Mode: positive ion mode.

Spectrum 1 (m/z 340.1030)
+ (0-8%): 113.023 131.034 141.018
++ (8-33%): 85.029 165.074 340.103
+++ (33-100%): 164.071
C15H18NO8+; most likely C15H17NO8 as [M+H]+. No structure assigned. Estimated probability 0.99. It comes off at 1.9 min.
Possible structures for C15H17NO8 [M+H]+ (probability): 0.29 O=C1CCc2cc(OC3OC(C(=O)O)C(O)C(O)C3O)ccc2N1; 0.04 C=CC(=O)Nc1ccc(OC2OC(C(=O)O)C(O)C(O)C2O)cc1; 0.04 5-Hydroxy-6-methoxyindole glucuronide, COc1cc2[nH]ccc2cc1OC1OC(C(=O)O)C(O)C(O)C1O; 0.63 other
Fragment ions: m/z 340.103 C15H18NO8+ (precursor); m/z 164.071 C9H10NO2+; m/z 141.018 C6H5O4+; m/z 113.023 C5H5O3+; m/z 85.029 C4H5O2+

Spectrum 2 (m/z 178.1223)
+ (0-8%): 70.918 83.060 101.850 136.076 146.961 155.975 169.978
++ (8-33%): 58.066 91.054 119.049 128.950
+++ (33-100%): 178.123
Ion formula C11H16NO+; adduct and structure open. Estimated probability 1.00. It comes off at 1.9 min.
Possible structures for C11H16NO [M]+ (probability): 0.24 (2-formylphenyl)methyl-trimethylazanium, C[N+](C)(C)Cc1ccccc1C=O; 0.14 trimethyl(phenacyl)azanium, C[N+](C)(C)CC(=O)c1ccccc1; 0.10 (3-formylphenyl)methyl-trimethylazanium, C[N+](C)(C)Cc1cccc(C=O)c1; 0.06 (4-formylphenyl)methyl-trimethylazanium, C[N+](C)(C)Cc1ccc(C=O)cc1; 0.46 other
Fragment ions: m/z 178.123 C11H16NO+ (precursor); m/z 136.076 C8H10NO+ loss of C3H6; m/z 119.049 C8H7O+ loss of C3H9N; m/z 91.054 C7H7+ loss of C4H9NO; m/z 58.066 C3H8N+

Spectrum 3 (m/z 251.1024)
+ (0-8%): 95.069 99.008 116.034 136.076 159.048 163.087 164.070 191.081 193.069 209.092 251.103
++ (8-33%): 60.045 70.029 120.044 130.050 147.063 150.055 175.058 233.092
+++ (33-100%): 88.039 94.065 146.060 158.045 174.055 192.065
C12H14N2O4, [M+H]+, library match (level 2). SMILES CC(=O)NC(CC(=O)c1ccccc1N)C(=O)O. It comes off at 2.0 min.
Fragment ions: m/z 251.103 C12H15N2O4+ (precursor); m/z 233.092 C12H13N2O3+ loss of H2O; m/z 209.092 C10H13N2O3+ loss of C2H2O; m/z 192.065 C10H10NO3+ loss of C2H5NO; m/z 191.081 C10H11N2O2+ loss of C2H4O2; m/z 174.055 C10H8NO2+ loss of C2H7NO2; m/z 164.070 C9H10NO2+ loss of C3H5NO2; m/z 163.087 C9H11N2O+ loss of C3H4O3; m/z 158.045 C6H8NO4+ loss of C6H7N; m/z 150.055 C8H8NO2+; m/z 146.060 C9H8NO+; m/z 136.076 C8H10NO+; m/z 130.050 C5H8NO3+; m/z 120.044 C7H6NO+; m/z 116.034 C4H6NO3+; m/z 99.008 C4H3O3+; m/z 94.065 C6H8N+; m/z 88.039 C3H6NO2+; m/z 70.029 C3H4NO+; m/z 60.045 C2H6NO+

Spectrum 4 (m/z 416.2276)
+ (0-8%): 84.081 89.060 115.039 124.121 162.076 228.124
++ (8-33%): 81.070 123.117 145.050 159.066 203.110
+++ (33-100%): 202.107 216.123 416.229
C20H34NO8+; most likely C20H33NO8 as [M+H]+. No structure assigned. Estimated probability 0.94. It comes off at 2.1 min.
Fragment ions: m/z 416.229 C20H34NO8+ (precursor); m/z 216.123 C10H18NO4+; m/z 202.107 C9H16NO4+; m/z 159.066 C7H11O4+; m/z 145.050 C6H9O4+; m/z 123.117 C9H15+; m/z 84.081 C5H10N+; m/z 81.070 C6H9+

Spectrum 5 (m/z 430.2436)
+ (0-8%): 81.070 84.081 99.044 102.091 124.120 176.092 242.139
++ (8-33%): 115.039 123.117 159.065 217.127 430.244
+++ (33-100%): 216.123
Ion formula C21H36NO8+; adduct and structure open. Likely class: Carboxylic acids and derivatives. Estimated probability 0.99. It comes off at 2.5 min.
Fragment ions: m/z 430.244 C21H36NO8+ (precursor); m/z 242.139 C12H20NO4+; m/z 216.123 C10H18NO4+; m/z 176.092 C7H14NO4+; m/z 159.065 C7H11O4+; m/z 123.117 C9H15+; m/z 115.039 C5H7O3+; m/z 102.091 C5H12NO+; m/z 84.081 C5H10N+; m/z 81.070 C6H9+

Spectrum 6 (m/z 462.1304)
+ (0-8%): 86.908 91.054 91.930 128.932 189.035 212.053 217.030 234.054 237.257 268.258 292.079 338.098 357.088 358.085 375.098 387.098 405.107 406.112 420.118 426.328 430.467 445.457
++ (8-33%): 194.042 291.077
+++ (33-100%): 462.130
C19H25N3NaO7S+; most likely C19H25N3O7S as [M+Na]+. No structure assigned. Estimated probability 0.98. It comes off at 2.6 min.
Possible structures for C19H25N3O7S [M+Na]+ (probability): 0.22 CC(=O)NC(CCC(=O)NC(CSCc1ccccc1)C(=O)NCC(=O)O)C(=O)O (in silico); 0.78 other
Fragment ions: m/z 462.130 C19H25N3NaO7S+ (precursor); m/z 387.098 C17H20N2NaO5S+ loss of C2H5NO2; m/z 375.098 C16H20N2NaO5S+ loss of C3H5NO2; m/z 358.085 C17H16N3O4S+; m/z 357.088 C16H18N2NaO4S+; m/z 338.098 C14H16N3O7+; m/z 217.030 C10H10NaO2S+; m/z 194.042 C7H9NNaO4+; m/z 189.035 C9H10NaOS+; m/z 91.054 C7H7+

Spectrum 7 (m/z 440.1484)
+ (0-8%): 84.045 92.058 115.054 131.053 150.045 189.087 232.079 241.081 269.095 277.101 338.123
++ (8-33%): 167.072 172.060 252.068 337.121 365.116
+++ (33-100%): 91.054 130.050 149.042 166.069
C19H26N3O7S+; most likely C19H25N3O7S as [M+H]+. No structure assigned. Estimated probability 1.00. It comes off at 2.6 min.
Possible structures for C19H25N3O7S [M+H]+ (probability): 0.22 CC(=O)NC(CCC(=O)NC(CSCc1ccccc1)C(=O)NCC(=O)O)C(=O)O (in silico); 0.78 other
Fragment ions: m/z 365.116 C17H21N2O5S+ loss of C2H5NO2; m/z 337.121 C16H21N2O4S+; m/z 269.095 C12H17N2O3S+; m/z 252.068 C12H14NO3S+; m/z 232.079 C13H14NOS+; m/z 189.087 C7H13N2O4+; m/z 172.060 C7H10NO4+; m/z 166.069 C9H12NS+; m/z 149.042 C9H9S+; m/z 130.050 C5H8NO3+; m/z 115.054 C9H7+; m/z 91.054 C7H7+; m/z 84.045 C4H6NO+

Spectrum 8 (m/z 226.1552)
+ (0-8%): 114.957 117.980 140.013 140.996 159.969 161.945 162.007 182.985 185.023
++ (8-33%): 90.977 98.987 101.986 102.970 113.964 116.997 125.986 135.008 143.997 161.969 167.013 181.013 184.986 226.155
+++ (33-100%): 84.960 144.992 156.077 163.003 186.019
No annotation. It comes off at 2.7 min.

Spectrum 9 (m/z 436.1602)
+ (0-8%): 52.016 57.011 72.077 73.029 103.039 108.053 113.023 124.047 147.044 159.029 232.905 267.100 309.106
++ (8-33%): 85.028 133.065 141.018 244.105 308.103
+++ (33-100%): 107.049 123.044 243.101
C21H26NO9+; most likely C21H22O9 as [M+NH4]+. No structure assigned. Estimated probability 0.99. It comes off at 2.7 min.
Possible structures for C21H22O9 [M+NH4]+ (probability): 0.27 Equol 7-O-glucuronide, O=C(O)C1OC(Oc2ccc3c(c2)OCC(c2ccc(O)cc2)C3)C(O)C(O)C1O; 0.09 Equol 4'-O-glucuronide, O=C(O)C1OC(Oc2ccc(C3COc4cc(O)ccc4C3)cc2)C(O)C(O)C1O; 0.64 other
Fragment ions: m/z 308.103 C19H16O4+•; m/z 243.101 C15H15O3+; m/z 159.029 C6H7O5+; m/z 147.044 C9H7O2+; m/z 141.018 C6H5O4+; m/z 133.065 C9H9O+; m/z 123.044 C7H7O2+; m/z 113.023 C5H5O3+; m/z 107.049 C7H7O+; m/z 85.028 C4H5O2+

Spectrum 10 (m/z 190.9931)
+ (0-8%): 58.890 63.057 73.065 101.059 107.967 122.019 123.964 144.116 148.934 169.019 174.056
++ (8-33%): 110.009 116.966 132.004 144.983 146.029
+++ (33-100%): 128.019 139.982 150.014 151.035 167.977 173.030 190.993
Unknown. It comes off at 2.8 min.

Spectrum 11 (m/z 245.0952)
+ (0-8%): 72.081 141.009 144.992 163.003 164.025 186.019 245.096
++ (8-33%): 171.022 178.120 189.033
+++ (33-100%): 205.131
No annotation. It comes off at 2.8 min.

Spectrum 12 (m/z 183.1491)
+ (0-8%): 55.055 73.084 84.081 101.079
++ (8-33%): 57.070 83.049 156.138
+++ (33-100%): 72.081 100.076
Ion formula C10H19N2O+; adduct and structure open. Estimated probability 1.00. It comes off at 2.8 min.
Fragment ions: m/z 156.138 C9H18NO+ loss of HCN; m/z 100.076 C5H10NO+ loss of C5H9N; m/z 83.049 C5H7O+; m/z 72.081 C4H10N+; m/z 57.070 C4H9+

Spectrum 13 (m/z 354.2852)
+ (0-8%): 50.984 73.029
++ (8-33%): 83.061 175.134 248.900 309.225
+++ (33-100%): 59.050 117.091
C17H40NO6+; most likely C17H36O6 as [M+NH4]+. No structure assigned. Estimated probability 0.95. It comes off at 2.8 min.
Possible structures for C17H36O6 [M+NH4]+ (probability): 0.46 CCOCC(C)OCC(C)OCC(C)OCC(C)OCC(C)O; 0.29 CCOC(C)COC(C)COC(C)COC(C)COC(C)CO; 0.25 other
Fragment ions: m/z 175.134 C9H19O3+; m/z 117.091 C6H13O2+; m/z 73.029 C3H5O2+; m/z 59.050 C3H7O+

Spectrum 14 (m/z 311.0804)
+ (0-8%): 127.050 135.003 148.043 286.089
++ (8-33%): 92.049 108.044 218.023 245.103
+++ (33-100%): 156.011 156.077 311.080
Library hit: Sulfadimethoxine; C12H14N4O4S; [M+H]+; COc1cc(NS(=O)(=O)c2ccc(N)cc2)nc(OC)n1. The spectrum does not separate it from Sulfadoxine (COc1ncnc(NS(=O)(=O)c2ccc(N)cc2)c1OC). It comes off at 3.0 min.
Fragment ions: m/z 311.080 C12H15N4O4S+ (precursor); m/z 245.103 C12H13N4O2+ loss of H2O2S; m/z 218.023 C6H8N3O4S+ loss of C6H7N; m/z 156.077 C6H10N3O2+; m/z 156.011 C6H6NO2S+; m/z 127.050 C5H7N2O2+; m/z 108.044 C6H6NO+; m/z 92.049 C6H6N+

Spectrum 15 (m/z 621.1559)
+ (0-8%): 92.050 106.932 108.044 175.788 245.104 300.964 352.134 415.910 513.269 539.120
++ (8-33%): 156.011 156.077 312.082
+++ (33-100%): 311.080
Ion formula C24H29N8O8S2+; adduct and structure open. Estimated probability 0.98. It comes off at 3.1 min.
Fragment ions: m/z 245.104 C12H13N4O2+; m/z 156.077 C6H10N3O2+; m/z 156.011 C6H6NO2S+

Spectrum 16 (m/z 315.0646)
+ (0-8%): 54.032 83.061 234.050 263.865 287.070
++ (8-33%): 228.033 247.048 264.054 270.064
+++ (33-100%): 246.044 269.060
Best formula C12H14N2O6S as [M+H]+; not identified further. It comes off at 3.1 min.
Fragment ions: m/z 287.070 C11H15N2O5S+ loss of CO; m/z 269.060 C11H13N2O4S+ loss of CH2O2; m/z 246.044 C9H12NO5S+ loss of C3H3NO; m/z 228.033 C9H10NO4S+ loss of C3H5NO2; m/z 83.061 C4H7N2+

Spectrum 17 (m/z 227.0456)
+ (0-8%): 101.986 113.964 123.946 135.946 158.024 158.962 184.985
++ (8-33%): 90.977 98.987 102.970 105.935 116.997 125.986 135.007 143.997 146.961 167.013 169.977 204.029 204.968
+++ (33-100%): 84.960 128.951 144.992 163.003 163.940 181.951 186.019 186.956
Not annotated. It comes off at 3.3 min.

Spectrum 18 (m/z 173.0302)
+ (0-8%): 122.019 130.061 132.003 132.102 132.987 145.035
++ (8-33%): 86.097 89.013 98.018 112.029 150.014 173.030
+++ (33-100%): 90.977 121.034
Unknown. It comes off at 3.3 min.

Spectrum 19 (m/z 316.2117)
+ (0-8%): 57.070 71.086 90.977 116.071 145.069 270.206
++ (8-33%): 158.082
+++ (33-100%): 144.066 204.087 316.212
C16H30NO5+; most likely C16H29NO5 as [M+H]+. No structure assigned. Estimated probability 0.99. It comes off at 3.4 min.
Fragment ions: m/z 316.212 C16H30NO5+ (precursor); m/z 270.206 C15H28NO3+ loss of CH2O2; m/z 204.087 C8H14NO5+; m/z 158.082 C7H12NO3+; m/z 144.066 C6H10NO3+; m/z 116.071 C5H10NO2+; m/z 71.086 C5H11+

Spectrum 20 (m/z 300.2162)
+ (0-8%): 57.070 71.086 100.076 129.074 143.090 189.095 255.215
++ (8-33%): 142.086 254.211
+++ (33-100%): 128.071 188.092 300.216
C16H30NO4+; most likely C16H29NO4 as [M+H]+. No structure assigned. Estimated probability 0.99. It comes off at 3.6 min.
Possible structures for C16H29NO4 [M+H]+ (probability): 0.22 4-(2-ethylhexoxy)-4-oxo-2-pyrrolidin-1-ylbutanoic acid, CCCCC(CC)COC(=O)CC(C(=O)O)N1CCCC1; 0.08 CCCCC(CC)COC(=O)CCN1CCCC1C(=O)O (in silico); 0.70 other
Fragment ions: m/z 300.216 C16H30NO4+ (precursor); m/z 254.211 C15H28NO2+ loss of CH2O2; m/z 188.092 C8H14NO4+; m/z 142.086 C7H12NO2+; m/z 128.071 C6H10NO2+; m/z 100.076 C5H10NO+; m/z 71.086 C5H11+

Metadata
Sample origin: Rattus norvegicus
Acquired on: Q Exactive
Preparation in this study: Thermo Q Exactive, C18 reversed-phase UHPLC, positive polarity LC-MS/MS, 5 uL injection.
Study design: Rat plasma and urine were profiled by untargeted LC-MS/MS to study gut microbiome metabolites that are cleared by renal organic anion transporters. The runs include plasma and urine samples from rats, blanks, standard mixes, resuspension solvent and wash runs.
Material: plasma
Method: C18 RP-UHPLC, Q Exactive, positive mode
MassIVE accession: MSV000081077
